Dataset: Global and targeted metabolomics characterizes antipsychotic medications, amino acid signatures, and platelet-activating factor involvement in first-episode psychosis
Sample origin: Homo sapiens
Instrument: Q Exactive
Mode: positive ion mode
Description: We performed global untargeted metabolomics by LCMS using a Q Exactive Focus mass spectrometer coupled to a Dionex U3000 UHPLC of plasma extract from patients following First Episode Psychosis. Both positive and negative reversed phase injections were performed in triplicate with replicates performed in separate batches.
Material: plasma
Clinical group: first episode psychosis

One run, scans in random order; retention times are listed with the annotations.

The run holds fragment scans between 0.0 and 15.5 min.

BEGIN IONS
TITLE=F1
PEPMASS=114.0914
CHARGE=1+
114.091 100 C6H12NO+ (precursor)
79.054 10 C6H7+ (H2O + NH3 lost)
55.055 10 C4H7+ (C2H5NO lost)
69.070 8 C5H9+ (CH3NO lost)
72.937 8
55.935 7
96.081 6 C6H10N+ (H2O lost)
53.003 3 C3HO+ (C3H11N lost)
90.948 3
75.944 1
53.039 1 C4H5+ (C2H7NO lost)
55.018 1 C3H3O+ (C3H9N lost)
89.118 1
59.022 1
68.049 1 C4H6N+ (C2H6O lost)
END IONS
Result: The ion is C6H12NO+. Confidence 1.00. RT = 9.4 min

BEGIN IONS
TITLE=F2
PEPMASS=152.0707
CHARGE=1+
134.060 100 C8H8NO+ (H2O lost)
50.016 35 C4H2+•
79.054 25 C6H7+ (C2H3NO2 lost)
95.049 24 C6H7O+ (C2H3NO lost)
53.039 20 C4H5+ (C4H5NO2 lost)
91.054 19 C7H7+ (CH3NO2 lost)
63.023 14 C5H3+ (C3H7NO2 lost)
51.023 14 C4H3+ (C4H7NO2 lost)
53.003 12 C3HO+ (C5H9NO lost)
55.055 10 C4H7+ (C4H3NO2 lost)
70.942 6
53.940 5
135.064 5
106.065 5 C7H8N+ (CH2O2 lost)
65.039 4 C5H5+ (C3H5NO2 lost)
END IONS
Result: Ion C8H10NO2+, likely [M+H]+ of C8H9NO2; structure open. Confidence 0.99. RT = 7.7 min.
Chance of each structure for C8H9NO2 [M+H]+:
N-Methylanthranilic Acid, CNc1ccccc1C(=O)O: 0.24
2-Amino-3-methylbenzoic acid, Cc1cccc(C(=O)O)c1N: 0.07
not listed: 0.69

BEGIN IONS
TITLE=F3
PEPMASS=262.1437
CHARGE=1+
262.144 100 C15H20NO3+ (precursor)
247.119 15 C14H17NO3+•
91.054 12 C7H7+ (C8H13NO3 lost)
246.112 6 C14H16NO3+ (CH4 lost)
103.054 6 C8H7+ (C7H13NO3 lost)
65.039 6 C5H5+ (C10H15NO3 lost)
115.054 5 C9H7+ (C6H13NO3 lost)
53.039 4 C4H5+
95.049 4 C6H7O+ (C9H13NO2 lost)
57.070 3 C4H9+
56.965 3
203.130 3 C13H17NO+•
77.039 3 C6H5+ (C9H15NO3 lost)
75.969 3
67.051 2
END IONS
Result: Ion C15H20NO3+, likely [M+H]+ of C15H19NO3; structure open. Confidence 0.82. RT = 10.3 min

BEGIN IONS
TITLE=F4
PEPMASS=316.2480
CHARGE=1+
85.028 100 C4H5O2+
316.249 43 C17H34NO4+ (precursor)
60.081 16 C3H10N+
END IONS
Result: Lipid: CAR 10:0 (C17H33NO4, [M+H]+). RT = 10.0 min

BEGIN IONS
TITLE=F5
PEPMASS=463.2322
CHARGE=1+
287.200 100 C19H27O2+ (C6H8O6 lost)
191.107 80 C12H15O2+
141.018 74 C6H5O4+
463.232 67 C25H35O8+ (precursor)
205.122 62 C13H17O2+
85.028 41 C4H5O2+
103.054 27 C8H7+
131.034 14 C5H7O4+
91.054 13 C7H7+
217.124 12
128.062 11 C10H8+•
71.013 10 C3H3O2+
322.841 9
245.153 7
95.050 7 C6H7O+
149.059 7 C9H9O2+
91.936 7
96.915 6
53.039 6 C4H5+
END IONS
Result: The ion is C25H35O8+. Confidence 0.91. RT = 10.2 min

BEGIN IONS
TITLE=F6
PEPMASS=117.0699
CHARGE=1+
51.023 100 C4H3+ (C5H6 lost)
95.049 66
53.039 58 C4H5+ (C5H4 lost)
50.016 44 C4H2+•
77.039 18 C6H5+ (C3H4 lost)
117.070 18 C9H9+ (precursor)
58.065 17
105.045 13
53.003 13
91.054 13 C7H7+ (C2H2 lost)
65.002 11
115.054 8
57.935 5
END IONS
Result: The ion is C9H9+. Confidence 0.97. RT = 9.7 min

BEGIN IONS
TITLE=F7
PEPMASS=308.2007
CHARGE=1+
308.201 100 C21H26NO+ (precursor)
167.086 91 C13H11+ (C8H15NO lost)
165.070 28 C13H9+ (C8H17NO lost)
152.062 17 C12H8+•
168.089 10
115.054 9
57.058 8
140.107 7 C8H14NO+ (C13H12 lost)
98.096 6 C6H12N+
56.050 4
END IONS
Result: Tentative: benztropine (C21H25NO, [M+H]+), CN1C2CCC1CC(OC(c1ccccc1)c1ccccc1)C2, or a close isomer. Belongs to Benzenoids / Benzene and substituted derivatives. RT = 9.4 min

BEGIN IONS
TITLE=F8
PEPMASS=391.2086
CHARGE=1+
221.115 100 C11H18NaO3+ (C9H14O3 lost)
149.023 91 C8H5O3+
65.039 60 C5H5+
71.085 35 C5H11+
57.070 27 C4H9+
391.207 8 C20H32NaO6+ (precursor)
303.739 8
111.858 7
109.975 6
86.924 6
57.036 6
54.904 5
END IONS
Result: Ion C20H32NaO6+, likely [M+Na]+ of C20H32O6; structure open. Confidence 0.91. RT = 9.0 min

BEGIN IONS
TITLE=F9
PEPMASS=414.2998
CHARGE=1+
414.300 100 C26H40NO3+ (precursor)
76.039 43 C2H6NO2+
91.054 41 C7H7+
55.055 35 C4H7+
79.054 34 C6H7+
67.054 25 C5H7+
81.070 22 C6H9+
105.070 21 C8H9+
53.039 17 C4H5+
107.085 14 C8H11+
95.049 13 C6H7O+
158.081 13 C7H12NO3+
201.164 13 C15H21+
95.086 13 C7H11+
65.039 12 C5H5+
93.070 10 C7H9+
215.179 10 C16H23+ (C10H17NO3 lost)
119.086 9 C9H11+
339.269 9 C24H35O+ (C2H5NO2 lost)
121.101 8 C9H13+
147.117 8 C11H15+
135.116 8 C10H15+
END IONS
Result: The ion is C26H40NO3+. Class: Steroids and steroid derivatives. Confidence 1.00. RT = 10.1 min

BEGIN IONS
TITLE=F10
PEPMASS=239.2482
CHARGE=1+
239.248 100 C15H31N2+ (precursor)
157.170 40 C9H21N2+ (C6H10 lost)
55.055 31 C4H7+ (C11H24N2 lost)
101.107 25 C5H13N2+ (C10H18 lost)
57.070 25 C4H9+ (C11H22N2 lost)
56.965 10
95.085 6 C7H11+ (C8H20N2 lost)
84.959 6
81.070 4 C6H9+ (C9H22N2 lost)
53.003 4
74.096 4 C4H12N+ (C11H19N lost)
END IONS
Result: The ion is C15H31N2+. Confidence 0.97. RT = 10.0 min

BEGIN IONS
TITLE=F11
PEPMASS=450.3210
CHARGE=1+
414.300 100 C26H40NO3+ (2 H2O lost)
432.310 72 C26H42NO4+ (H2O lost)
91.054 69 C7H7+
76.039 51 C2H6NO2+
55.055 48 C4H7+
79.054 44 C6H7+
67.054 44 C5H7+
105.070 41 C8H9+
81.070 27 C6H9+
415.304 26
201.164 21 C15H21+
53.039 20 C4H5+
339.268 20 C24H35O+ (C2H9NO4 lost)
158.081 19 C7H12NO3+
95.086 19 C7H11+
433.313 18
93.070 10 C7H9+
321.256 10
119.085 9 C9H11+
129.069 8 C10H9+
107.085 8 C8H11+
175.148 8 C13H19+
END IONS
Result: The ion is C26H44NO5+. Class: Steroids and steroid derivatives. Confidence 1.00. RT = 10.1 min

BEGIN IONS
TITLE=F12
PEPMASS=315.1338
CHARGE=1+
315.134 100 C17H19N2O4+ (precursor)
243.112 28 C14H15N2O2+ (C3H4O2 lost)
85.065 25 C5H9O+
81.070 21 C6H9+
53.039 13 C4H5+
65.039 13 C5H5+
55.018 12 C3H3O+
215.119 6 C13H15N2O+ (C4H4O3 lost)
57.070 5 C4H9+
297.123 5 C17H17N2O3+ (H2O lost)
56.965 5
79.054 5 C6H7+
287.139 5 C16H19N2O3+ (CO lost)
51.023 5 C4H3+
84.960 5
244.115 4
95.049 4 C6H7O+
148.076 4 C9H10NO+ (C8H9NO3 lost)
109.065 4 C7H9O+
91.054 4 C7H7+
204.102 4 C12H14NO2+ (C5H5NO2 lost)
161.072 4 C9H9N2O+ (C8H10O3 lost)
END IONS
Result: The ion is C17H19N2O4+. Confidence 0.98. RT = 8.8 min

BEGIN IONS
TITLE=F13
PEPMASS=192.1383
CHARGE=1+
192.138 100 C12H18NO+ (precursor)
119.049 94 C8H7O+ (*C(=O)c1cccc(C)c1)
91.054 55 C7H7+ (*c1cccc(C)c1)
109.065 31 C7H9O+ (C5H9N lost)
65.039 10 C5H5+ (C7H13NO lost)
50.016 9
53.002 8
72.044 7 C3H6NO+ (C9H12 lost)
100.076 7 C5H10NO+ (*C(=O)N(CC)CC)
51.023 6
56.965 6
73.023 5
186.062 5
73.907 4
END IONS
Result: Putatively DEET (C12H17NO, [M+H]+): CCN(CC)C(=O)c1cccc(C)c1. RT = 9.6 min

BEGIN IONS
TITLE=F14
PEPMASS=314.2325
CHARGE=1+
85.028 100 C4H5O2+
314.233 33 C17H32NO4+ (precursor)
60.081 11 C3H10N+
END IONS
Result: The ion is C17H32NO4+. Class: Fatty Acyls. Confidence 1.00. RT = 9.6 min

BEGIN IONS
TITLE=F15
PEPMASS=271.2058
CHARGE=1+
271.205 100 C19H27O+ (precursor)
97.065 35 C6H9O+ (C13H18 lost)
81.070 30 C6H9+ (C13H18O lost)
79.054 28 C6H7+ (C13H20O lost)
253.195 27 C19H25+ (H2O lost)
51.023 24 C4H3+
91.054 24 C7H7+ (C12H20O lost)
55.055 24 C4H7+
53.039 21 C4H5+
95.086 20 C7H11+ (C12H16O lost)
67.054 14 C5H7+
159.117 13 C12H15+ (C7H12O lost)
91.923 13
93.070 12 C7H9+ (C12H18O lost)
65.039 12 C5H5+
119.086 12 C9H11+ (C10H16O lost)
189.127 12 C13H17O+ (C6H10 lost)
105.070 11 C8H9+ (C11H18O lost)
175.149 11 C13H19+ (C6H8O lost)
161.133 10 C12H17+ (C7H10O lost)
95.049 10 C6H7O+ (C13H20 lost)
69.070 10 C5H9+
END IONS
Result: The ion is C19H27O+. Confidence 1.00. RT = 8.4 min.
Chance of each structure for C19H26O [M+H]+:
CC12CCC3C(C=CC4=CCCCC43C)C1CCC2=O: 0.26
not listed: 0.74

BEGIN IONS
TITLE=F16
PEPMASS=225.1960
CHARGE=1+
225.196 100 C13H25N2O+ (precursor)
61.040 48
55.055 48 C4H7+ (C9H18N2O lost)
100.112 29 C6H14N+ (*NC1CCCCC1)
83.085 26 C6H11+ (*C1CCCCC1)
143.118 5 C7H15N2O+ (*NC(=O)NC1CCCCC1)
56.965 3
53.039 3
53.003 2
56.058 2
END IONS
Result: Neutral formula C13H24N2O ([M+H]+); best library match Dicyclohexylurea, SMILES C(=O)(NC1CCCCC1)NC1CCCCC1. RT = 10.1 min

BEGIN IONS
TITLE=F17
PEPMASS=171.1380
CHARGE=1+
55.055 100 C4H7+ (C6H12O2 lost)
69.070 82 C5H9+ (C5H10O2 lost)
72.044 46
83.085 43 C6H11+ (C4H8O2 lost)
55.935 26
89.071 24
53.003 20 C3HO+ (C7H18O lost)
71.929 16
57.070 9 C4H9+ (C6H10O2 lost)
148.977 8
97.008 6
53.039 5 C4H5+ (C6H14O2 lost)
95.085 5 C7H11+ (C3H8O2 lost)
116.096 5
125.961 4
56.965 4
95.063 4
END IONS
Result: Ion C10H19O2+, likely [M+H]+ of C10H18O2; structure open. Confidence 0.91. RT = 7.7 min.
Chance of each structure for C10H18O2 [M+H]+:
non-8-enyl formate, C=CCCCCCCCOC=O: 0.06
2,6-dimethylhept-5-enyl formate, CC(C)=CCCC(C)COC=O: 0.06
not listed: 0.88

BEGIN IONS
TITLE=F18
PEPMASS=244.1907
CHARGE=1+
226.180 100 C13H24NO2+ (H2O lost)
55.055 40 C4H7+ (C9H19NO3 lost)
69.070 16 C5H9+ (C8H17NO3 lost)
83.086 15 C6H11+ (C7H15NO3 lost)
81.070 15 C6H9+ (C7H17NO3 lost)
57.070 14 C4H9+ (C9H17NO3 lost)
227.184 12
95.085 11 C7H11+ (C6H15NO3 lost)
67.054 10 C5H7+ (C8H19NO3 lost)
79.054 9 C6H7+ (C7H19NO3 lost)
93.070 9 C7H9+ (C6H17NO3 lost)
55.018 8 C3H3O+ (C10H23NO2 lost)
180.174 8 C12H22N+ (CH2O2 + H2O lost)
107.086 7 C8H11+ (C5H15NO3 lost)
121.101 7 C9H13+ (C4H13NO3 lost)
97.101 6 C7H13+ (C6H13NO3 lost)
53.002 5 C3HO+ (C10H25NO2 lost)
END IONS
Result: Ion C13H26NO3+, likely [M+H]+ of C13H25NO3; structure open. Class: Fatty Acyls. Confidence 0.99. RT = 8.9 min

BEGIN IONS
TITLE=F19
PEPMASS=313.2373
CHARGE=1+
295.227 100 C18H31O3+ (H2O lost)
113.096 75 C7H13O+
85.101 56 C6H13+
57.070 43 C4H9+
67.054 38 C5H7+
55.055 33 C4H7+
53.003 31 C3HO+
81.070 31 C6H9+
277.216 30 C18H29O2+ (2 H2O lost)
95.086 28 C7H11+
69.070 27 C5H9+
79.054 24 C6H7+
93.070 22 C7H9+
165.128 21 C11H17O+ (C7H16O3 lost)
296.230 20
121.101 19 C9H13+ (C9H20O4 lost)
91.054 17 C7H7+
56.965 17
183.138 15 C11H19O2+ (C7H14O2 lost)
71.086 13 C5H11+
53.039 13 C4H5+
155.106 12 C9H15O2+ (C9H18O2 lost)
END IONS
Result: The ion is C18H33O4+. Confidence 0.99. RT = 9.5 min.
Chance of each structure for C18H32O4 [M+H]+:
10,12-dioxooctadecanoic acid, CCCCCCC(=O)CC(=O)CCCCCCCCC(=O)O: 0.10
not listed: 0.90

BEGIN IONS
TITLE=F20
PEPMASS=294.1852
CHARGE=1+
167.086 100 C13H11+ (C7H13NO lost)
294.185 62 C20H24NO+ (precursor)
165.070 23 C13H9+ (C7H15NO lost)
55.935 16
152.062 14 C12H8+•
168.089 14
115.054 13 C9H7+ (C11H17NO lost)
65.039 4 C5H5+
270.983 4
END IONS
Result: The ion is C20H24NO+. Confidence 0.99. RT = 9.2 min
